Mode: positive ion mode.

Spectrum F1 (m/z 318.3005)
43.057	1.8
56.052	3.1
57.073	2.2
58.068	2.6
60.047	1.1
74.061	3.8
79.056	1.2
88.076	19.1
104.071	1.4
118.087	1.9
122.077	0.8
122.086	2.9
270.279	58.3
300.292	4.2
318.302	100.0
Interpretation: Composition C18H40NO3+; not identified further. (p = 0.99). Eluted at 403 s.
Assigned peaks: 88.076 C4H10NO+; 270.279 C17H36NO+ (loss of CH4O2); 300.292 C18H38NO2+ (loss of H2O); 318.302 C18H40NO3+ precursor
Possible structures for C18H39NO3 [M+H]+ (probability): N,N-bis(2-hydroxyethyl)tetradecan-1-amine oxide, CCCCCCCCCCCCCC[N+]([O-])(CCO)CCO (0.27); something else (0.73)

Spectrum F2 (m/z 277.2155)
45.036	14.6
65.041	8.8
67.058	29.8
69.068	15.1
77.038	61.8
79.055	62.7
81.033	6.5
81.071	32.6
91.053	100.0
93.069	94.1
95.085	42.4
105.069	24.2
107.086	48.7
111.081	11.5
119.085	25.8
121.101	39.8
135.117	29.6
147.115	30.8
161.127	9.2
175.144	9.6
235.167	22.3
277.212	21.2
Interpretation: Composition C18H29O2+; not identified further. (p = 1.00). Eluted at 412 s.
Assigned peaks: 77.038 C6H5+; 79.055 C6H7+; 81.033 C5H5O+; 81.071 C6H9+; 91.053 C7H7+; 93.069 C7H9+; 95.085 C7H11+; 105.069 C8H9+; 107.086 C8H11+; 111.081 C7H11O+; 119.085 C9H11+; 121.101 C9H13+; 135.117 C10H15+

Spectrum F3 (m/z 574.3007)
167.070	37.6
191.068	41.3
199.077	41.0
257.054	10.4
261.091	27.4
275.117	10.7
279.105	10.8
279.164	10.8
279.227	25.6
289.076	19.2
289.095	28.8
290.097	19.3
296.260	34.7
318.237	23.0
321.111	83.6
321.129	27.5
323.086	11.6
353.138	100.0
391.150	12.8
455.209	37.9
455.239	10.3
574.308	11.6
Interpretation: Composition C31H44NO9+; not identified further. Class: 2-arylbenzofuran flavonoids. (p = 0.98). Eluted at 414 s.
Assigned peaks: 167.070 C9H11O3+; 257.054 C10H11NO7+•; 261.091 C18H13O2+; 275.117 C15H17NO4+•; 279.105 C21H13N+•; 279.164 C19H21NO+•; 289.095 C15H15NO5+•; 290.097 C22H12N+; 296.260 C18H34NO2+; 353.138 C21H21O5+; 455.209 C26H31O7+; 574.308 C31H44NO9+ precursor

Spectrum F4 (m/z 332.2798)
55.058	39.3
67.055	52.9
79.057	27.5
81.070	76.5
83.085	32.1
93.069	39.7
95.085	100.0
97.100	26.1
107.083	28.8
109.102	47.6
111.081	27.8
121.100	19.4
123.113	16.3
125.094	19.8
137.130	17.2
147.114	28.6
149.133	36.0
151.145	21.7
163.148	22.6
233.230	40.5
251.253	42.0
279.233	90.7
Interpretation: Composition C18H38NO4+; not identified further. (p = 0.95). Eluted at 417 s.
Assigned peaks: 67.055 C5H7+; 81.070 C6H9+; 83.085 C6H11+; 93.069 C7H9+; 95.085 C7H11+; 109.102 C8H13+; 111.081 C7H11O+; 121.100 C9H13+; 149.133 C11H17+; 163.148 C12H19+; 279.233 C18H31O2+ (loss of 2 H2O + NH3)

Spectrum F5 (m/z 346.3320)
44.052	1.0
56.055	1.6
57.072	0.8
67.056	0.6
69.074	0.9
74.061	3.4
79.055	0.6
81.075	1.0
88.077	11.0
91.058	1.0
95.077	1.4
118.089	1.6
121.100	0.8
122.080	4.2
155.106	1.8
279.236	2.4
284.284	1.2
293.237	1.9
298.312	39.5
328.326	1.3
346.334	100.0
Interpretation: Composition C20H44NO3+; not identified further. Class: Organonitrogen compounds. (p = 1.00). Eluted at 444 s.
Assigned peaks: 74.061 C3H8NO+; 88.077 C4H10NO+; 122.080 C4H12NO3+; 155.106 C9H15O2+; 298.312 C19H40NO+ (loss of CH4O2); 346.334 C20H44NO3+ precursor
Possible structures for C20H44NO3 [M]+ (probability): CCCCCCCCCCCCCCCC[N+](O)(CCO)CCO (in silico) (0.18); something else (0.82)

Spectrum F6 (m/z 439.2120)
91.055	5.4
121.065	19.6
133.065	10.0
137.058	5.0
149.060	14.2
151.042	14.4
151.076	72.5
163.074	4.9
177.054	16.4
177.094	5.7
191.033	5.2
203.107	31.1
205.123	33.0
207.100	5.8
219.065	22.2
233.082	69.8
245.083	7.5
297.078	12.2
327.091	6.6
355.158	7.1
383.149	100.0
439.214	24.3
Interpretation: Ion C26H31O6+, likely [M+H]+ of C26H30O6; structure open. (p = 0.97). Eluted at 445 s.
Assigned peaks: 91.055 C7H7+; 121.065 C8H9O+; 133.065 C9H9O+; 149.060 C9H9O2+; 151.076 C9H11O2+; 177.054 C10H9O3+; 191.033 C10H7O4+; 203.107 C13H15O2+; 205.123 C13H17O2+; 219.065 C12H11O4+; 233.082 C13H13O4+; 297.078 C17H13O5+; 383.149 C22H23O6+ (loss of C4H8); 439.214 C26H31O6+ precursor

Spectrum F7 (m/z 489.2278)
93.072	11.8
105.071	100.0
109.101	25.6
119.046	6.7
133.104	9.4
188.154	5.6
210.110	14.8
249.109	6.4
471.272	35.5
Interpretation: Composition C30H33O6+; not identified further. This ion alone may not settle the call. (p = 0.93). Eluted at 449 s.
Assigned peaks: 105.071 C8H9+; 109.101 C8H13+

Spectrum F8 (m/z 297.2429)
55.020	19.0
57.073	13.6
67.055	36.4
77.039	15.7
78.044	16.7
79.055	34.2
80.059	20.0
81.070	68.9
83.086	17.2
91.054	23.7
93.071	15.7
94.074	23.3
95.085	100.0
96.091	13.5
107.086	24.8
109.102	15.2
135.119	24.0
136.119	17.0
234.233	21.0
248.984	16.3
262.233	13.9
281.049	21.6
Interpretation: Composition C18H33O3+; not identified further. (p = 1.00). Eluted at 449 s.
Assigned peaks: 67.055 C5H7+; 77.039 C6H5+; 79.055 C6H7+; 81.070 C6H9+; 83.086 C6H11+; 91.054 C7H7+; 93.071 C7H9+; 95.085 C7H11+; 107.086 C8H11+; 109.102 C8H13+

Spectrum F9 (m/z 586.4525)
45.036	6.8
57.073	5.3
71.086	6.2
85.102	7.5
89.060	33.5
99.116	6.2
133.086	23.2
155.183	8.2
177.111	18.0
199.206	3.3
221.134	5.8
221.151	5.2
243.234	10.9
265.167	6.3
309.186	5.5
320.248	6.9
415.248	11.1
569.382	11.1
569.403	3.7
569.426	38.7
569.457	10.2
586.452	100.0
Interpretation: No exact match. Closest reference: Polidocanol, CCCCCCCCCCCCOCCOCCOCCOCCOCCOCCOCCOCCOCCO ([M+NH4]+ 600.4681), shifted by -14.0157 (-CH2). That gives C29H60O10 ([M+NH4]+). The scaffold is a hypothesis. Eluted at 454 s.
Assigned peaks: 71.086 C5H11+; 85.102 C6H13+; 89.060 C4H9O2+; 133.086 C6H13O3+; 177.111 C8H17O4+; 199.206 C13H27O+; 221.134 C17H17+; 243.234 C15H31O2+; 265.167 C15H23NO3+•; 569.426 C29H61O10+ (loss of NH3); 586.452 C29H64NO10+ precursor

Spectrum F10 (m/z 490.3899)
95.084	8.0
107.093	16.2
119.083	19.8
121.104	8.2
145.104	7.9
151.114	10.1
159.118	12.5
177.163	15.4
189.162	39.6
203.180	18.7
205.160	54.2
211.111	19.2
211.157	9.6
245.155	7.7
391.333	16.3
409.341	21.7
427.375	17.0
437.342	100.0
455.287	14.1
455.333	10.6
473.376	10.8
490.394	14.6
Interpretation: Composition C30H52NO4+; not identified further. (p = 0.98). Eluted at 455 s.
Assigned peaks: 159.118 C12H15+; 177.163 C13H21+; 203.180 C15H23+; 205.160 C14H21O+; 211.111 C15H15O+; 245.155 C16H21O2+; 437.342 C30H45O2+ (loss of 2 H2O + NH3); 490.394 C30H52NO4+ precursor
Possible structures for C30H48O4 [M+NH4]+ (probability): Corosolic acid, CC1CCC2(C(=O)O)CCC3(C)C(=CCC4C5(C)CC(O)C(O)C(C)(C)C5CCC43C)C2C1C (0.26); Trichomycin b, C=C1CCC2C(C)(C)C(O)CCC2(C)C1CC1CCC(=C)C(CCC(C)=CCO)C1(C)C(=O)O (0.06); CC12CCC3(COC1O)C(O)CC1(C)C(=CCC4C5(C)CCC(O)C(C)(C)C5CCC41C)C3C2 (0.04); something else (0.64)

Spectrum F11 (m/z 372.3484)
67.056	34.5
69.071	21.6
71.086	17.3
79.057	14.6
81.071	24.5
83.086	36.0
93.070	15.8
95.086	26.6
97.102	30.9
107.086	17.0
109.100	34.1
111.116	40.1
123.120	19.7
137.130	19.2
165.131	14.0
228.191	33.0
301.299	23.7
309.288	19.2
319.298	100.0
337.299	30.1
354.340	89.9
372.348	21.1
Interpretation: Composition C22H46NO3+; not identified further. (p = 0.95). Eluted at 458 s.
Assigned peaks: 69.071 C5H9+; 71.086 C5H11+; 81.071 C6H9+; 83.086 C6H11+; 93.070 C7H9+; 95.086 C7H11+; 97.102 C7H13+; 107.086 C8H11+; 109.100 C8H13+; 111.116 C8H15+; 319.298 C22H39O+ (loss of 2 H2O + NH3); 354.340 C22H44NO2+ (loss of H2O); 372.348 C22H46NO3+ precursor

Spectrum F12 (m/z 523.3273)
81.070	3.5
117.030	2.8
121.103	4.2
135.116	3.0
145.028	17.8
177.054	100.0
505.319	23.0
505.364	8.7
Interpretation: Composition C29H47O8+; not identified further. Class: Cinnamic acids and derivatives. (p = 0.97). Eluted at 459 s.
Assigned peaks: 145.028 C9H5O2+; 177.054 C10H9O3+; 505.319 C29H45O7+ (loss of H2O)
Possible structures for C29H46O8 [M+H]+ (probability): COc1cc(C=CC(=O)OCCCCCCCCCCCCCCCC(=O)OC(CO)CO)ccc1O (0.15); COc1cc(C=CC(=O)OCCCCCCCCCCCCCCCC(=O)OCC(O)CO)ccc1O (in silico) (0.06); something else (0.79)

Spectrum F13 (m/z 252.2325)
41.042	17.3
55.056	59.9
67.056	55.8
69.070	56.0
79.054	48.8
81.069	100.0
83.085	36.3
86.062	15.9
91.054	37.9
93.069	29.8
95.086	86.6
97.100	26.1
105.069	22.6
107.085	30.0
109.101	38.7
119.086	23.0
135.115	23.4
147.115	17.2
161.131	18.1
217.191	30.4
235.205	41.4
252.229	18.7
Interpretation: Composition C16H30NO+; not identified further. Class: Fatty Acyls. (p = 1.00). Eluted at 462 s.
Assigned peaks: 69.070 C5H9+; 79.054 C6H7+; 81.069 C6H9+; 83.085 C6H11+; 91.054 C7H7+; 93.069 C7H9+; 95.086 C7H11+; 97.100 C7H13+; 105.069 C8H9+; 109.101 C8H13+; 119.086 C9H11+; 235.205 C16H27O+ (loss of NH3)

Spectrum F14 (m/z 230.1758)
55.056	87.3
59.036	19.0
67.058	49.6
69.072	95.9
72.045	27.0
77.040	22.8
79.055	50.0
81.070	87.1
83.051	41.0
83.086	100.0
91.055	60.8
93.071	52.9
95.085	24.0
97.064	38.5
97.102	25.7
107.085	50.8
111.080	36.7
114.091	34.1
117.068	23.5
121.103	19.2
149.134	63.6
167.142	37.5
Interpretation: Composition C12H24NO3+; not identified further. (p = 1.00). Eluted at 469 s.
Assigned peaks: 72.045 C3H6NO+; 79.055 C6H7+; 81.070 C6H9+; 83.086 C6H11+; 91.055 C7H7+; 95.085 C7H11+; 97.102 C7H13+; 107.085 C8H11+; 111.080 C7H11O+; 114.091 C6H12NO+; 149.134 C11H17+ (loss of CH7NO3); 167.142 C11H19O+ (loss of CH5NO2)

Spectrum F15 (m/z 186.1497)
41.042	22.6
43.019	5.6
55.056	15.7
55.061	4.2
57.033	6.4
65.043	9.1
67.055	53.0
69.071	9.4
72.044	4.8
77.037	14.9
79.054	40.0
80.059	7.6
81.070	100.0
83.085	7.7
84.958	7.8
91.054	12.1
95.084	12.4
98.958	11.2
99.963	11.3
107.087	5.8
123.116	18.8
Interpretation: Composition C10H20NO2+; not identified further. (p = 0.93). Eluted at 477 s.
Assigned peaks: 43.019 C2H3O+; 57.033 C3H5O+; 67.055 C5H7+; 69.071 C5H9+; 72.044 C3H6NO+; 79.054 C6H7+; 81.070 C6H9+; 83.085 C6H11+; 91.054 C7H7+ (loss of C3H13NO2); 107.087 C8H11+ (loss of C2H9NO2); 123.116 C9H15+ (loss of CH5NO2)

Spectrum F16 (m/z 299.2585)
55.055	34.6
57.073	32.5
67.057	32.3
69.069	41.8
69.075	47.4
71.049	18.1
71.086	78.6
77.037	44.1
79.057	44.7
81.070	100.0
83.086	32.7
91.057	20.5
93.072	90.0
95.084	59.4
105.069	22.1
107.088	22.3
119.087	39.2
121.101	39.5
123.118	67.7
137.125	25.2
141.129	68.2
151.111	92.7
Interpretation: Composition C18H35O3+; not identified further. (p = 1.00). Eluted at 478 s.
Assigned peaks: 55.055 C4H7+; 69.069 C5H9+; 71.049 C4H7O+; 71.086 C5H11+; 81.070 C6H9+; 83.086 C6H11+; 105.069 C8H9+; 119.087 C9H11+; 121.101 C9H13+; 123.118 C9H15+; 151.111 C10H15O+

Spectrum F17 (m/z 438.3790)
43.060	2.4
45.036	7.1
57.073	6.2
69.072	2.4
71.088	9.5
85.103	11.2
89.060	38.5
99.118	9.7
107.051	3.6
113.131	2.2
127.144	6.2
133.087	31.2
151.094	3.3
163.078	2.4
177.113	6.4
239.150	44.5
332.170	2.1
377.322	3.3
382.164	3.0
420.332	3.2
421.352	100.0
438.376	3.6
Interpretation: Ion C23H52NO6+, likely [M+NH4]+ of C23H48O6; structure open. Class: Organooxygen compounds. (p = 0.98). Eluted at 479 s.
Assigned peaks: 99.118 C7H15+; 239.150 C10H23O6+; 421.352 C23H49O6+ (loss of NH3); 438.376 C23H52NO6+ precursor
Possible structures for C23H48O6 [M+NH4]+ (probability): 2-[2-[2-[2-(2-tridecoxyethoxy)ethoxy]ethoxy]ethoxy]ethanol, CCCCCCCCCCCCCOCCOCCOCCOCCOCCO (0.13); CC(C)CCCCCCCCCCOCCOCCOCCOCCOCCO (0.09); CCCCCCCCCCC(C)COCCOCCOCCOCCOCCO (in silico) (0.03); something else (0.75)

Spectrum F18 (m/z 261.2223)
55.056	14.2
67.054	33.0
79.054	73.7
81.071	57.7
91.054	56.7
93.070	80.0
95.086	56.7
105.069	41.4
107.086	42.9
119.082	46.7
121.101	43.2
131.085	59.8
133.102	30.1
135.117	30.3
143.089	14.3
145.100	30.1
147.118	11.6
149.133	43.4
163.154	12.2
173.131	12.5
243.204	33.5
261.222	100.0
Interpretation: Composition C18H29O+; not identified further. (p = 1.00). Eluted at 482 s.
Assigned peaks: 67.054 C5H7+; 79.054 C6H7+; 81.071 C6H9+; 91.054 C7H7+; 93.070 C7H9+; 95.086 C7H11+; 105.069 C8H9+; 107.086 C8H11+; 121.101 C9H13+; 131.085 C10H11+; 133.102 C10H13+; 135.117 C10H15+; 149.133 C11H17+; 261.222 C18H29O+ precursor

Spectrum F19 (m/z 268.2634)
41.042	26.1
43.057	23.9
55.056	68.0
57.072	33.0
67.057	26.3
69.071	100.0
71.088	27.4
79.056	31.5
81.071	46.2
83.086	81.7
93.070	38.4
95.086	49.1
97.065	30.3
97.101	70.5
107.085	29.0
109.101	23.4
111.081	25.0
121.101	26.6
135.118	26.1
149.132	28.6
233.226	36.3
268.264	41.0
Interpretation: Composition C17H34NO+; not identified further. Class: Fatty Acyls. (p = 1.00). Eluted at 509 s.
Assigned peaks: 69.071 C5H9+; 81.071 C6H9+; 83.086 C6H11+; 93.070 C7H9+; 95.086 C7H11+; 97.065 C6H9O+; 97.101 C7H13+; 107.085 C8H11+; 109.101 C8H13+; 111.081 C7H11O+; 121.101 C9H13+; 135.118 C10H15+; 233.226 C17H29+ (loss of H2O + NH3); 268.264 C17H34NO+ precursor

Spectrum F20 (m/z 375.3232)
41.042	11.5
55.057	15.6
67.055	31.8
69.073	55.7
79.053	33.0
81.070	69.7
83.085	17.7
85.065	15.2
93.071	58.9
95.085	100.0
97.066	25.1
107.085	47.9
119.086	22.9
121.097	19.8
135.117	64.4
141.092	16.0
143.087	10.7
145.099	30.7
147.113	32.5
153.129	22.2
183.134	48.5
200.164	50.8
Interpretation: Composition C25H43O2+; not identified further. (p = 1.00). Eluted at 513 s.
Assigned peaks: 67.055 C5H7+; 81.070 C6H9+; 83.085 C6H11+; 85.065 C5H9O+; 93.071 C7H9+; 95.085 C7H11+; 97.066 C6H9O+; 107.085 C8H11+; 119.086 C9H11+; 135.117 C10H15+; 141.092 C8H13O2+; 143.087 C11H11+

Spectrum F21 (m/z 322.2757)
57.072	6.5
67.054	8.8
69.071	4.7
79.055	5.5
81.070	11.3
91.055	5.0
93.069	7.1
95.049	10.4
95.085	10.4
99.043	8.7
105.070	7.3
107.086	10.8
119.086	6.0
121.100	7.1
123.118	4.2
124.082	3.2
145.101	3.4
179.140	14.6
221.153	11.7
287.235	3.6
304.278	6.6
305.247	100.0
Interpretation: Composition C20H36NO2+; not identified further. (p = 1.00). Eluted at 513 s.
Assigned peaks: 67.054 C5H7+; 69.071 C5H9+; 79.055 C6H7+; 81.070 C6H9+; 91.055 C7H7+; 93.069 C7H9+; 95.049 C6H7O+; 95.085 C7H11+; 105.070 C8H9+; 107.086 C8H11+; 119.086 C9H11+; 123.118 C9H15+; 221.153 C14H21O2+; 305.247 C20H33O2+ (loss of NH3)

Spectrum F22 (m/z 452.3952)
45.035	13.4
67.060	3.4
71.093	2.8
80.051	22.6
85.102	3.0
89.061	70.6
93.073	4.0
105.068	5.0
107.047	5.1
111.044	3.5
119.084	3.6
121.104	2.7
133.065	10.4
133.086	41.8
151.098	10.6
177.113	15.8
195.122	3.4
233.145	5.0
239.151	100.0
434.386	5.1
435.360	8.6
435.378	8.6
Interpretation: Composition C24H54NO6+; not identified further. Class: Organooxygen compounds. (p = 0.99). Eluted at 520 s.
Assigned peaks: 133.065 C9H9O+; 151.098 C6H15O4+; 239.151 C10H23O6+; 434.386 C24H52NO5+ (loss of H2O)

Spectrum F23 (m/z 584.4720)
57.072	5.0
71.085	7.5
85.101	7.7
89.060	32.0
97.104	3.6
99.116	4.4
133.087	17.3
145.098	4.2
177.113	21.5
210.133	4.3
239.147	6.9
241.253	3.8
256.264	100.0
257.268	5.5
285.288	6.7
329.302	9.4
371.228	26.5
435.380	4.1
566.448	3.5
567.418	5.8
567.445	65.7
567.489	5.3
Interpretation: Composition C30H66NO9+; not identified further. (p = 0.98). Eluted at 521 s.
Assigned peaks: 71.085 C5H11+; 85.101 C6H13+; 89.060 C4H9O2+; 99.116 C7H15+; 133.087 C6H13O3+; 177.113 C8H17O4+; 210.133 C8H20NO5+; 256.264 C16H34NO+; 371.228 C16H35O9+; 567.445 C30H63O9+ (loss of NH3)

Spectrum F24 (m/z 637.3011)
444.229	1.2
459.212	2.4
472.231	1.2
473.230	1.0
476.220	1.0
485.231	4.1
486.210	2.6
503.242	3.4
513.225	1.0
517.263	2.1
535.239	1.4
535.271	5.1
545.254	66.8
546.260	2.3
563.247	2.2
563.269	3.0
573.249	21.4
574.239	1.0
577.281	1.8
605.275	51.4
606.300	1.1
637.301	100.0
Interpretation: Ion C37H41N4O6+, likely [M+H]+ of C37H40N4O6; structure open. Class: Tetrapyrroles and derivatives. (p = 0.99). Eluted at 525 s.
Assigned peaks: 485.231 C31H33O5+; 535.271 C33H35N4O3+; 545.254 C34H33N4O3+ (loss of C3H8O3); 563.269 C34H35N4O4+ (loss of C3H6O2); 573.249 C35H33N4O4+ (loss of C2H8O2); 605.275 C36H37N4O5+ (loss of CH4O); 637.301 C37H41N4O6+ precursor
Possible structures for C37H40N4O6 [M+H]+ (probability): C=Cc1c(C)c2cc3nc(c(CC(=O)OC)c4nc(cc5[nH]c(cc1[nH]2)c(C)c5CC)C(C)=C4C(=O)OC)C(=CCC(=O)OC)C3C (0.26); C=Cc1c(C)c2cc3nc(c(CCC(=O)OC)c4nc(cc5[nH]c(cc1[nH]2)c(C)c5CC)C(C)=C4C(=O)OC)C(CCC(=O)O)=C3C (0.03); something else (0.71)

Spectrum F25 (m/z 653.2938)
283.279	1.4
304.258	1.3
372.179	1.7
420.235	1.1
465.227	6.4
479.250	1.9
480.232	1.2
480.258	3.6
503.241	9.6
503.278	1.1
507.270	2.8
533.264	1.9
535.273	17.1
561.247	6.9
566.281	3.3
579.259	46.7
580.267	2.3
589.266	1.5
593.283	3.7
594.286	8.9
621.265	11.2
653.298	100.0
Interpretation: Ion C37H41N4O7+, likely [M+H]+ of C37H40N4O7; structure open. Class: Tetrapyrroles and derivatives. (p = 0.95). Eluted at 530 s.
Assigned peaks: 503.241 C31H35O6+; 579.259 C34H35N4O5+ (loss of C3H6O2); 580.267 C36H38NO6+ (loss of CH3N3O); 653.298 C37H41N4O7+ precursor
Possible structures for C37H40N4O7 [M+H]+ (probability): C=Cc1c(C)c2cc3nc(c4c5nc(cc6[nH]c(cc1[nH]2)c(C)c6CC)C(C)=C5C(=O)OC4(OC)C(=O)OC)C(CCC(=O)OC)C3C (0.30); C=Cc1c2[nH]c(c1C)C=C1N=C(C(=C(O)C(=O)OC)C3=NC(=CC4=NC(=C2)C(C)=C4CC)C(C)=C3C(=O)OC)C(CCC(=O)OC)C1C (0.24); CCC1=C(C=O)c2cc3[nH]c(cc4nc(c5c6[nH]c(cc1n2)c(C)c6C(=O)C5(OC)C(=O)OC)C(CCC(=O)OC)C4C)c(C)c3CC (in silico) (0.03); something else (0.43)

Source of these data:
Source given for the study: unidentified soil organisms
MS platform: TripleTOF 5600
Sample: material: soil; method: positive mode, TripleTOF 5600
Study: Nitrogen deposition soil samples
Tags: untargeted soil metabolomics
Repository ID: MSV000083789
